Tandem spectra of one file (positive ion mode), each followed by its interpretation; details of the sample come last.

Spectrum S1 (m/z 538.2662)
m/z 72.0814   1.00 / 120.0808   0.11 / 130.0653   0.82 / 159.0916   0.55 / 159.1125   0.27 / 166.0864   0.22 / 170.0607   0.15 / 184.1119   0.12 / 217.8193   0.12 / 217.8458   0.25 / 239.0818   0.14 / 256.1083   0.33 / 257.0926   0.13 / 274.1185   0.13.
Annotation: Fragment formulas: 159.0916 C10H11N2+, 130.0653 C9H8N+, 72.0814 C4H10N+. Ion C28H36N5O6+, likely [M+H]+ of C28H35N5O6; structure open. Likely class: Polypeptides. (p = 0.99). It comes off at 2.9 min.
Possible structures for C28H35N5O6 [M+H]+ (probability): CC(C)C(NC(=O)C(CO)NC(=O)C(N)Cc1c[nH]c2ccccc12)C(=O)NC(Cc1ccccc1)C(=O)O (in silico): 0.22; other: 0.78

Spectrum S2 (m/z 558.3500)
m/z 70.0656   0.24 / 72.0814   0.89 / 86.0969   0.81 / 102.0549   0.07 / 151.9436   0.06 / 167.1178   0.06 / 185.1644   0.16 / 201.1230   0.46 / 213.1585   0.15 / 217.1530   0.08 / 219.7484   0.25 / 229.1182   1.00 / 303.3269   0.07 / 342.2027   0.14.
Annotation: Fragment formulas: 229.1182 C10H17N2O4+, 86.0969 C5H12N+, 72.0814 C4H10N+. Ion C26H48N5O8+, likely [M+H]+ of C26H47N5O8; structure open. (p = 0.93). It comes off at 2.3 min.

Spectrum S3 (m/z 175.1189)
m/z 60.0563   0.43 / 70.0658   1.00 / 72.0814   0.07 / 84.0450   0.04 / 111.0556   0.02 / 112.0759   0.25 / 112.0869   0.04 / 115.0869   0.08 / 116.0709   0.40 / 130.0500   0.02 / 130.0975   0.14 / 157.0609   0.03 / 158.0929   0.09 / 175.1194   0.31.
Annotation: Assigned ions: 116.0709 C5H10NO2+, 70.0658 C4H8N+. Ion formula C6H15N4O2+; adduct and structure open. (p = 1.00). It comes off at 0.3 min.

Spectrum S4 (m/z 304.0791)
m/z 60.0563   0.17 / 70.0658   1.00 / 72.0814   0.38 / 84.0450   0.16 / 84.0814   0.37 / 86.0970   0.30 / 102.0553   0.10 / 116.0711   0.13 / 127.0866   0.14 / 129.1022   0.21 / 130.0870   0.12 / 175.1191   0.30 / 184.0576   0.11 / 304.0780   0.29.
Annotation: Ion formula C13H15NNaO6+; adduct and structure open. Another ion of the same compound would help confirm this. (p = 0.97). It comes off at 0.3 min.

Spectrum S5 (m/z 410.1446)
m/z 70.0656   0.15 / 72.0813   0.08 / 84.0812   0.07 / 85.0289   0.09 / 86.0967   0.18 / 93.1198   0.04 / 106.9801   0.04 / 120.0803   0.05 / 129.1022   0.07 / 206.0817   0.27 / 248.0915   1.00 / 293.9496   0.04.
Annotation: Fragments: 248.0915 C13H14NO4+, 206.0817 C11H12NO3+, 86.0967 C5H12N+, 70.0656 C4H8N+. Tentative composition C19H24NO9+. (p = 0.88). It comes off at 2.1 min.

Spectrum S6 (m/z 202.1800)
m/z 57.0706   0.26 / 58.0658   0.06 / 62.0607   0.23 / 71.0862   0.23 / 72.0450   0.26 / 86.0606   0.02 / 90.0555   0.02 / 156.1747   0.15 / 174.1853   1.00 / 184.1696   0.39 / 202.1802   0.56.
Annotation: Fragment formulas: 184.1696 C11H22NO+, 174.1853 C10H24NO+. Ion C11H24NO2+, likely [M+H]+ of C11H23NO2; structure open. Likely class: Carboxylic acids and derivatives. (p = 0.99). It comes off at 4.2 min.
Possible structures for C11H23NO2 [M+H]+ (probability): CCCCCCCCN(C=O)CCO (in silico): 0.19; other: 0.81

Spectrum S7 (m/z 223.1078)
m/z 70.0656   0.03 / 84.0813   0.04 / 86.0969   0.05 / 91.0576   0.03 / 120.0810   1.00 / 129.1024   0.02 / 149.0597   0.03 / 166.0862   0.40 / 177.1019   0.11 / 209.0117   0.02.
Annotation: Fragments: 177.1019 C10H13N2O+, 166.0862 C9H12NO2+, 120.0810 C8H10N+. [M+H]+ of Glycyl-L-phenylalanine (C11H14N2O3); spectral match. NCC(=O)NC(Cc1ccccc1)C(=O)O. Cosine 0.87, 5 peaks. It comes off at 0.5 min.

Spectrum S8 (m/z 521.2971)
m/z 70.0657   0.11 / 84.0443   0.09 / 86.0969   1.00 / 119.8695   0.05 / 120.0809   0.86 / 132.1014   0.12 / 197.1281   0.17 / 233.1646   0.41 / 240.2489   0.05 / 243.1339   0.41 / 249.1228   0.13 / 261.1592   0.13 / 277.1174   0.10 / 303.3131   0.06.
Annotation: Peaks explained: 120.0809 C8H10N+, 86.0969 C5H12N+. Ion C26H41N4O7+, likely [M+H]+ of C26H40N4O7; structure open. (p = 0.98). It comes off at 2.7 min.

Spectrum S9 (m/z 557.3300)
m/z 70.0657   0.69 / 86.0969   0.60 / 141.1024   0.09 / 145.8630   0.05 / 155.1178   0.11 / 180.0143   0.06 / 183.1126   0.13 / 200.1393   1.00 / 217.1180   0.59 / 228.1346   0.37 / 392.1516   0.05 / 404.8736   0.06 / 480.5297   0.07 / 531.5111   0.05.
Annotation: Fragments: 217.1180 C9H17N2O4+, 200.1393 C9H18N3O2+, 86.0969 C5H12N+, 70.0657 C4H8N+. Ion C25H45N6O8+, likely [M+H]+ of C25H44N6O8; structure open. Likely class: Polypeptides. (p = 0.91). It comes off at 2.0 min.

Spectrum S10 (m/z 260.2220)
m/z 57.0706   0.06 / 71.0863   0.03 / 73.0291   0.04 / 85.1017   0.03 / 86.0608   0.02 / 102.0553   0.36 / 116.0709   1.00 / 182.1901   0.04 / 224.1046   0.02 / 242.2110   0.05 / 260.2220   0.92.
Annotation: Fragment formulas: 116.0709 C5H10NO2+, 102.0553 C4H8NO2+, 57.0706 C4H9+. Ion C14H30NO3+, likely [M+H]+ of C14H29NO3; structure open. (p = 0.90). It comes off at 3.7 min.

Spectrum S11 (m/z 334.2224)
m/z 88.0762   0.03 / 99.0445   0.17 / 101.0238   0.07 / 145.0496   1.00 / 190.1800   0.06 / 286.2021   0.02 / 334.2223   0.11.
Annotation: Fragments: 190.1800 C10H24NO2+, 145.0496 C6H9O4+, 101.0238 C4H5O3+, 99.0445 C5H7O2+. Ion formula C16H32NO6+; adduct and structure open. (p = 0.98). It comes off at 2.9 min.

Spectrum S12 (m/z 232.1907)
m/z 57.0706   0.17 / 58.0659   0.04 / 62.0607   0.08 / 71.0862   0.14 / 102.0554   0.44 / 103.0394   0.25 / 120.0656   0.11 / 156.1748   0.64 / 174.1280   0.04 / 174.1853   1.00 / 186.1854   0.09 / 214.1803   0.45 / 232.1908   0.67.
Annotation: Fragment formulas: 214.1803 C12H24NO2+, 174.1853 C10H24NO+, 156.1748 C10H22N+, 103.0394 C4H7O3+, 102.0554 C4H8NO2+, 57.0706 C4H9+. Ion C12H26NO3+, likely [M+H]+ of C12H25NO3; structure open. (p = 0.99). It comes off at 4.1 min.
Possible structures for C12H25NO3 [M+H]+ (probability): CCCCCCCCN(CCO)C(=O)CO (in silico): 0.12; other: 0.88

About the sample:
Listed for the study as a whole: Botrytis cinerea, Bacillus subtilis
MS platform: Q Exactive HF
Preparation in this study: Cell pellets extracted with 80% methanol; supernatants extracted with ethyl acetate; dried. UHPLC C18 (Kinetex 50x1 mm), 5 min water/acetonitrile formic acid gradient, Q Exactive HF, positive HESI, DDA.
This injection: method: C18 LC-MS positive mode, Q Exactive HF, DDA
Study: Botrytis-Bacillus - Interaction
Keywords: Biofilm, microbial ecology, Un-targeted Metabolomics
